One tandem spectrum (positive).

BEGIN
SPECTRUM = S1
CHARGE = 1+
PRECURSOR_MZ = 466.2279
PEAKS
176.128|999 C8H18NO3+
113.060|774 C6H9O2+
132.102|290
95.050|274 C6H7O+
89.024|152 C3H5O3+
67.055|117 C5H7+
303.338|98
158.118|98 C8H16NO2+
69.034|92 C4H5O+
71.050|90 C4H7O+
304.247|83
417.877|77
177.013|66
143.070|65 C7H11O3+
101.060|63 C5H9O2+
END
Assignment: Formula only (level 4): ion C20H36NO11+; adduct uncertain. Retention time: 33 s.

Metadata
Species: Streptomyces sp.
Acquired on: Q Exactive HF
Sample: method: high mass range acquisition
Dataset: Tuebingen Natural Product discover Class
Keywords: Natural compounds, Streptomyces
MassIVE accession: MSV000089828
